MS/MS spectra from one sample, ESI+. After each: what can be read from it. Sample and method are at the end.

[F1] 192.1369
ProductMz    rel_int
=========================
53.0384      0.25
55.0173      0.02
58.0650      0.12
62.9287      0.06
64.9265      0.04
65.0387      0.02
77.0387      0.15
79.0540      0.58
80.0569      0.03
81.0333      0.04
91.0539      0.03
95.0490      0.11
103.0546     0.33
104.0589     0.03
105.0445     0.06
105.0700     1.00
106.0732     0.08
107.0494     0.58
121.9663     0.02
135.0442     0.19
Likely formula C12H17NO ([M+H]+, ion C12H18NO+). (p = 0.92). Retention 7.4 min.
Assigned peaks: 53.0384 = C4H5+ loss of C8H13NO; 58.0650 = C3H8N+ loss of C9H10O; 77.0387 = C6H5+ loss of C6H13NO; 79.0540 = C6H7+ loss of C6H11NO; 95.0490 = C6H7O+ loss of C6H11N; 103.0546 = C8H7+ loss of C4H11NO; 105.0700 = C8H9+ loss of C4H9NO; 107.0494 = C7H7O+ loss of C5H11N
Structure candidates for C12H17NO [M+H]+, most likely first: N-Phenethylisobutyramide, CC(C)C(=O)NCCc1ccccc1 0.18; C4 0 N-Acyl 2-phenylethylamine, CCCC(=O)NCCc1ccccc1 0.03; other 0.79

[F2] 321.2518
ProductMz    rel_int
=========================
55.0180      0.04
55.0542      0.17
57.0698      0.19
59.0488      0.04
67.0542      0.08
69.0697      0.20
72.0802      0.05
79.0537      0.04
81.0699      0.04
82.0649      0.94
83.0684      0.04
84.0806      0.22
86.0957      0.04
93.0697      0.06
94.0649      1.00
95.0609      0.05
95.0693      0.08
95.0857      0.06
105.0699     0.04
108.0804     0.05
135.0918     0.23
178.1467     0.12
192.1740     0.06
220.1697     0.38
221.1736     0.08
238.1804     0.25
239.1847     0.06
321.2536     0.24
Best ion formula, uncertain: C19H33N2O2+. (p = 0.82). Retention 7.5 min.
Assigned peaks: 55.0180 = C3H3O+; 55.0542 = C4H7+; 57.0698 = C4H9+; 59.0488 = C3H7O+; 67.0542 = C5H7+; 69.0697 = C5H9+; 72.0802 = C4H10N+; 79.0537 = C6H7+; 82.0649 = C5H8N+; 84.0806 = C5H10N+; 93.0697 = C7H9+; 94.0649 = C6H8N+; 95.0609 = C5H7N2+; 95.0857 = C7H11+; 105.0699 = C8H9+; 108.0804 = C7H10N+; 135.0918 = C8H11N2+ loss of C11H22O2; 178.1467 = C11H18N2+•; 192.1740 = C13H22N+ loss of C6H11NO2; 220.1697 = C14H22NO+ loss of C5H11NO; 238.1804 = C14H24NO2+ loss of C5H9N; 321.2536 = C19H33N2O2+ precursor

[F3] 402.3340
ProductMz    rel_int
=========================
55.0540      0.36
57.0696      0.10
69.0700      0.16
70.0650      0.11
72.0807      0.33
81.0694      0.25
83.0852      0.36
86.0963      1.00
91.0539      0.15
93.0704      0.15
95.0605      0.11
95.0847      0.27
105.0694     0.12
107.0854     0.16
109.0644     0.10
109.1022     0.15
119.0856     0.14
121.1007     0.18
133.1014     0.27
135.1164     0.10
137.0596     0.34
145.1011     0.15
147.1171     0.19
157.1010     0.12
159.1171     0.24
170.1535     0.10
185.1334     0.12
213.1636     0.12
Likely formula C26H43NO2 ([M+H]+, ion C26H44NO2+). (p = 0.78). Retention 7.5 min.
Assigned peaks: 55.0540 = C4H7+; 57.0696 = C4H9+; 69.0700 = C5H9+; 70.0650 = C4H8N+; 72.0807 = C4H10N+; 81.0694 = C6H9+; 83.0852 = C6H11+; 86.0963 = C5H12N+; 91.0539 = C7H7+; 93.0704 = C7H9+; 95.0847 = C7H11+; 105.0694 = C8H9+; 107.0854 = C8H11+; 109.0644 = C7H9O+; 119.0856 = C9H11+; 121.1007 = C9H13+; 133.1014 = C10H13+; 135.1164 = C10H15+; 137.0596 = C8H9O2+; 145.1011 = C11H13+; 147.1171 = C11H15+; 157.1010 = C12H13+; 159.1171 = C12H15+; 170.1535 = C10H20NO+; 213.1636 = C16H21+ loss of C10H23NO2

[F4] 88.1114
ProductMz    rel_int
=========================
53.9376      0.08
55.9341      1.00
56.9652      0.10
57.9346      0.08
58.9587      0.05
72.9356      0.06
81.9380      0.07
No annotation. Retention 7.8 min.

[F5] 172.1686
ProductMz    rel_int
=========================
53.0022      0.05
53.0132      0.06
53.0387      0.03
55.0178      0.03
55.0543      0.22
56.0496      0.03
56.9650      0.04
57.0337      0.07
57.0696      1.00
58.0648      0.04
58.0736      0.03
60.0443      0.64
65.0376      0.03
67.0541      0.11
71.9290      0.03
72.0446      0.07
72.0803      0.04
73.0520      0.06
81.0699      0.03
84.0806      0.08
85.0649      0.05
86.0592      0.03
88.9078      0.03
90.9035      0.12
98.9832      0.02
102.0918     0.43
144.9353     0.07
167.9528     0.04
Likely formula C10H21NO ([M+H]+, ion C10H22NO+). (p = 1.00). Retention 7.8 min.
Assigned peaks: 55.0543 = C4H7+ loss of C6H15NO; 57.0337 = C3H5O+ loss of C7H17N; 57.0696 = C4H9+ loss of C6H13NO; 60.0443 = C2H6NO+ loss of C8H16; 67.0541 = C5H7+ loss of C5H15NO; 72.0446 = C3H6NO+ loss of C7H16; 84.0806 = C5H10N+ loss of C5H12O; 85.0649 = C5H9O+ loss of C5H13N; 102.0918 = C5H12NO+ loss of C5H10
Structure candidates for C10H21NO [M+H]+, most likely first: 3-methyl-N-(2-methylbutyl)butanamide, CCC(C)CNC(=O)CC(C)C 0.24; other 0.76

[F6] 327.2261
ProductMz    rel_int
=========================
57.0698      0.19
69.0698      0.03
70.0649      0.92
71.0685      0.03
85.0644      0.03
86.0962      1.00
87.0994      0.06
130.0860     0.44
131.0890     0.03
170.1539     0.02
The ion is C17H31N2O4+. Class: Carboxylic acids and derivatives. (p = 1.00). Retention 7.9 min.
Assigned peaks: 57.0698 = C4H9+; 70.0649 = C4H8N+; 86.0962 = C5H12N+; 130.0860 = C6H12NO2+ loss of C11H19NO2

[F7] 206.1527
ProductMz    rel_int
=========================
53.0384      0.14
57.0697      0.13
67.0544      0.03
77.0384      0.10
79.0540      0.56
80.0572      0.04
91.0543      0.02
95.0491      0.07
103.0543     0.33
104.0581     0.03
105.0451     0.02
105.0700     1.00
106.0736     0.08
The ion is C13H20NO+. (p = 1.00). Retention 7.9 min.
Assigned peaks: 53.0384 = C4H5+ loss of C9H15NO; 57.0697 = C4H9+ loss of C9H11NO; 77.0384 = C6H5+ loss of C7H15NO; 79.0540 = C6H7+ loss of C7H13NO; 95.0491 = C6H7O+ loss of C7H13N; 103.0543 = C8H7+ loss of C5H13NO; 105.0700 = C8H9+ loss of C5H11NO

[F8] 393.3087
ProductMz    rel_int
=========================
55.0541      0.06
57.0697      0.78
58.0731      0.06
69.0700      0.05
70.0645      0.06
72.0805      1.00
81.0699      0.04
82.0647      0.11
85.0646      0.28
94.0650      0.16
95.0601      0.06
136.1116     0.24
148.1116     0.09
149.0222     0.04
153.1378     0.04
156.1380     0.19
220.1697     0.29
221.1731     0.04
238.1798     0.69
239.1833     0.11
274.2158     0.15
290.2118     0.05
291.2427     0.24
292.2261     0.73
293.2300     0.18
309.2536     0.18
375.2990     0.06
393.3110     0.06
Likely formula C23H40N2O3 ([M+H]+, ion C23H41N2O3+). (p = 0.82). Retention 7.9 min.
Assigned peaks: 55.0541 = C4H7+; 57.0697 = C4H9+; 69.0700 = C5H9+; 70.0645 = C4H8N+; 72.0805 = C4H10N+; 81.0699 = C6H9+; 82.0647 = C5H8N+; 85.0646 = C5H9O+; 94.0650 = C6H8N+; 95.0601 = C5H7N2+; 136.1116 = C9H14N+; 148.1116 = C10H14N+; 153.1378 = C9H17N2+; 156.1380 = C9H18NO+; 220.1697 = C14H22NO+ loss of C9H19NO2; 238.1798 = C14H24NO2+ loss of C9H17NO; 274.2158 = C18H28NO+ loss of C5H13NO2; 290.2118 = C18H28NO2+ loss of C5H13NO; 291.2427 = C18H31N2O+ loss of C5H10O2; 292.2261 = C18H30NO2+ loss of C5H11NO; 309.2536 = C18H33N2O2+ loss of C5H8O; 375.2990 = C23H39N2O2+ loss of H2O; 393.3110 = C23H41N2O3+ precursor

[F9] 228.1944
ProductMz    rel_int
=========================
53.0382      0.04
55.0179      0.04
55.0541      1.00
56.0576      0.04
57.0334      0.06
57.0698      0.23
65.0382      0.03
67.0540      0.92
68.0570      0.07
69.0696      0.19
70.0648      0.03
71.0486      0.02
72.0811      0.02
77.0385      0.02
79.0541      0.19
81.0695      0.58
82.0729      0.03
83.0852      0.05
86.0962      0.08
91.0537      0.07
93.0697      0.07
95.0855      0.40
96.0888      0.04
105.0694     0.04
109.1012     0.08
The ion is C13H26NO2+. (p = 1.00). Retention 8.0 min.
Assigned peaks: 53.0382 = C4H5+ loss of C9H21NO2; 55.0541 = C4H7+ loss of C9H19NO2; 57.0334 = C3H5O+ loss of C10H21NO; 57.0698 = C4H9+ loss of C9H17NO2; 67.0540 = C5H7+ loss of C8H19NO2; 69.0696 = C5H9+ loss of C8H17NO2; 79.0541 = C6H7+ loss of C7H19NO2; 81.0695 = C6H9+ loss of C7H17NO2; 83.0852 = C6H11+ loss of C7H15NO2; 86.0962 = C5H12N+ loss of C8H14O2; 91.0537 = C7H7+ loss of C6H19NO2; 93.0697 = C7H9+ loss of C6H17NO2; 95.0855 = C7H11+ loss of C6H15NO2; 109.1012 = C8H13+ loss of C5H13NO2

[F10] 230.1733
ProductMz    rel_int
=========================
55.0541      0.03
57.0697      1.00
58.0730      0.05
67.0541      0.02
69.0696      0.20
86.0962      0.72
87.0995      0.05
Likely formula C12H23NO3 ([M+H]+, ion C12H24NO3+). Class: Carboxylic acids and derivatives. (p = 0.90). Retention 8.1 min.
Assigned peaks: 57.0697 = C4H9+ loss of C8H15NO3; 69.0696 = C5H9+ loss of C7H15NO3; 86.0962 = C5H12N+ loss of C7H12O3

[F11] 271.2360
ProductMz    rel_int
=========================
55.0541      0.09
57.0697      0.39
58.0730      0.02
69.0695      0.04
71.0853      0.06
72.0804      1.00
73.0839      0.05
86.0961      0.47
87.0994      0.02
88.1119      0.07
Likely formula C15H30N2O2 ([M+H]+, ion C15H31N2O2+). Class: Carboxylic acids and derivatives. (p = 0.94). Retention 8.2 min.
Assigned peaks: 55.0541 = C4H7+; 57.0697 = C4H9+; 71.0853 = C5H11+; 72.0804 = C4H10N+ loss of C11H21NO2; 86.0961 = C5H12N+ loss of C10H19NO2; 88.1119 = C5H14N+ loss of C10H17NO2

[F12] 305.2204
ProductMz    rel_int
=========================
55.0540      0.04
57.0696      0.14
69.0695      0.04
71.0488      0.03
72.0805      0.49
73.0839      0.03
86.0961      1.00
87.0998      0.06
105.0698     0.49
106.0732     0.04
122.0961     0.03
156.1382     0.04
Likely formula C18H28N2O2 ([M+H]+, ion C18H29N2O2+). Class: Carboxylic acids and derivatives. (p = 0.94). Retention 8.2 min.
Assigned peaks: 57.0696 = C4H9+; 69.0695 = C5H9+; 72.0805 = C4H10N+; 86.0961 = C5H12N+; 105.0698 = C8H9+
Structure candidates for C18H28N2O2 [M+H]+, most likely first: 2-(butanoylamino)-4-methyl-N-(2-phenylethyl)pentanamide, CCCC(=O)NC(CC(C)C)C(=O)NCCc1ccccc1 0.13; CCCC(=O)NC(C(=O)NCCc1ccccc1)C(C)CC (in silico) 0.04; other 0.83

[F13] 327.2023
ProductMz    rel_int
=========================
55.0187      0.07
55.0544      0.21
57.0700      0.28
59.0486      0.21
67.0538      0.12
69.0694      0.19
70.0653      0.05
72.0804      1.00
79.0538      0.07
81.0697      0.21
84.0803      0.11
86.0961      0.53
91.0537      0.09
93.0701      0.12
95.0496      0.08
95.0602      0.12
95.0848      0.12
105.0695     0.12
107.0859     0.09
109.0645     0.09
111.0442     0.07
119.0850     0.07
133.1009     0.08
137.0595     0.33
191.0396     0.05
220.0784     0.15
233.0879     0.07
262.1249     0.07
Likely formula C18H28N2O2 ([M+Na]+, ion C18H28N2NaO2+). Class: Carboxylic acids and derivatives. Another ion of the same compound would help confirm this. (p = 0.92). Retention 8.3 min.
Assigned peaks: 55.0187 = C3H3O+; 55.0544 = C4H7+; 57.0700 = C4H9+; 59.0486 = C3H7O+; 67.0538 = C5H7+; 69.0694 = C5H9+; 70.0653 = C4H8N+; 72.0804 = C4H10N+; 79.0538 = C6H7+; 81.0697 = C6H9+; 84.0803 = C5H10N+; 86.0961 = C5H12N+; 91.0537 = C7H7+; 93.0701 = C7H9+; 95.0496 = C6H7O+; 95.0602 = C5H7N2+; 95.0848 = C7H11+; 105.0695 = C8H9+; 107.0859 = C8H11+; 109.0645 = C7H9O+; 111.0442 = C6H7O2+; 119.0850 = C9H11+; 133.1009 = C10H13+ loss of C8H15N2NaO2; 137.0595 = C8H9O2+ loss of C10H19N2Na

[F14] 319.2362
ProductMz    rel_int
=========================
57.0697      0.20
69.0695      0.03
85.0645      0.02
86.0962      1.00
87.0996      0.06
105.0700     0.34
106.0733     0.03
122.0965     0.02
Likely formula C19H30N2O2 ([M+H]+, ion C19H31N2O2+). (p = 0.92). Retention 8.6 min.
Assigned peaks: 57.0697 = C4H9+; 86.0962 = C5H12N+; 105.0700 = C8H9+

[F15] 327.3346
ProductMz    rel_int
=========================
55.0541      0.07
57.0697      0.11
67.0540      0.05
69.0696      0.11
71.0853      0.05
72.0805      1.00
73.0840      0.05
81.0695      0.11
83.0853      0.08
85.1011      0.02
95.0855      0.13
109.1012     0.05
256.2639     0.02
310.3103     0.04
Likely formula C20H42N2O ([M+H]+, ion C20H43N2O+). Class: Fatty Acyls. (p = 0.99). Retention 8.8 min.
Assigned peaks: 55.0541 = C4H7+; 57.0697 = C4H9+; 67.0540 = C5H7+; 69.0696 = C5H9+; 71.0853 = C5H11+; 72.0805 = C4H10N+; 81.0695 = C6H9+; 83.0853 = C6H11+; 95.0855 = C7H11+; 109.1012 = C8H13+; 310.3103 = C20H40NO+ loss of NH3
Structure candidates for C20H42N2O [M+H]+, most likely first: palmitoylputrescine, CCCCCCCCCCCCCCCC(=O)NCCCCN 0.15; other 0.85

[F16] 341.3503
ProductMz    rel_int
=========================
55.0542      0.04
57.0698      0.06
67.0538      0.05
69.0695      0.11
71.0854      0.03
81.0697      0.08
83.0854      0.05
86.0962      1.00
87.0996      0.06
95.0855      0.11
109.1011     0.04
Likely formula C21H44N2O ([M+H]+, ion C21H45N2O+). Class: Fatty Acyls. (p = 0.96). Retention 8.9 min.
Assigned peaks: 55.0542 = C4H7+; 57.0698 = C4H9+; 67.0538 = C5H7+; 69.0695 = C5H9+; 81.0697 = C6H9+; 83.0854 = C6H11+; 86.0962 = C5H12N+; 95.0855 = C7H11+
Structure candidates for C21H44N2O [M+H]+, most likely first: N-(5-aminopentyl)hexadecanamide, CCCCCCCCCCCCCCCC(=O)NCCCCCN (in silico) 0.11; other 0.89

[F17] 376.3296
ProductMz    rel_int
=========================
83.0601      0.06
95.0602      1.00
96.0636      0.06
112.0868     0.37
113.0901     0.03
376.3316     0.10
Likely formula C23H41N3O ([M+H]+, ion C23H42N3O+). Class: Fatty Acyls. (p = 0.97). Retention 9.3 min.
Assigned peaks: 83.0601 = C4H7N2+; 95.0602 = C5H7N2+; 112.0868 = C5H10N3+; 376.3316 = C23H42N3O+ precursor

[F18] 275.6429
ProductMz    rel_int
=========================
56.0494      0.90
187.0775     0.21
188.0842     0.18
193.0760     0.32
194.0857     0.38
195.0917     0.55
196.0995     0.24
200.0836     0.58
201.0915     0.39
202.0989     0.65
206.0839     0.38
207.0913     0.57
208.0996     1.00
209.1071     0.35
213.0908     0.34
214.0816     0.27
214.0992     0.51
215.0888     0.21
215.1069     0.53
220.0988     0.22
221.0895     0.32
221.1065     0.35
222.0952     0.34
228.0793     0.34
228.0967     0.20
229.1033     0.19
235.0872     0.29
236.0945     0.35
Unknown. Retention 9.4 min.

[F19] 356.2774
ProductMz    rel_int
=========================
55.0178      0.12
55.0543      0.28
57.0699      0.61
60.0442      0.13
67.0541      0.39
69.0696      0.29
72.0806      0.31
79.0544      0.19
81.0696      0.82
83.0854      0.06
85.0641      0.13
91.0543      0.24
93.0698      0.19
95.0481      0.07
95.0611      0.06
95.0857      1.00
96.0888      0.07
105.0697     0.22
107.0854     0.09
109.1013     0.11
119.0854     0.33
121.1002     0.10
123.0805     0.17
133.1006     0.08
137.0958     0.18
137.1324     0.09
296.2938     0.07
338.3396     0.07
The ion is C20H38NO4+. (p = 0.97). Retention 9.6 min.
Assigned peaks: 55.0178 = C3H3O+; 55.0543 = C4H7+; 57.0699 = C4H9+; 67.0541 = C5H7+; 69.0696 = C5H9+; 79.0544 = C6H7+; 81.0696 = C6H9+; 83.0854 = C6H11+; 85.0641 = C5H9O+; 91.0543 = C7H7+; 93.0698 = C7H9+; 95.0481 = C6H7O+; 95.0857 = C7H11+; 105.0697 = C8H9+; 107.0854 = C8H11+; 109.1013 = C8H13+; 119.0854 = C9H11+; 121.1002 = C9H13+; 123.0805 = C8H11O+; 133.1006 = C10H13+; 137.0958 = C9H13O+; 137.1324 = C10H17+

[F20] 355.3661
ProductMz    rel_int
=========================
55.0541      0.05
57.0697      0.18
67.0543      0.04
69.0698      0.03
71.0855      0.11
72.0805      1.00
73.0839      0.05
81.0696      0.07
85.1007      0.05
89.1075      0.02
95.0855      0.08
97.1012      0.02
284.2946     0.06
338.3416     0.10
Likely formula C22H46N2O ([M+H]+, ion C22H47N2O+). Class: Fatty Acyls. (p = 0.96). Retention 9.7 min.
Assigned peaks: 55.0541 = C4H7+; 57.0697 = C4H9+; 67.0543 = C5H7+; 71.0855 = C5H11+; 72.0805 = C4H10N+; 81.0696 = C6H9+; 85.1007 = C6H13+; 95.0855 = C7H11+; 284.2946 = C18H38NO+ loss of C4H9N; 338.3416 = C22H44NO+ loss of NH3

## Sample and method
Organism: Scopalina hapalia
This injection: material: marine sponge; method: UHPLC-HRMS/MS positive mode; extract: dichloromethane-methanol (1:1) crude extract
Title: Scopalina crude extracts
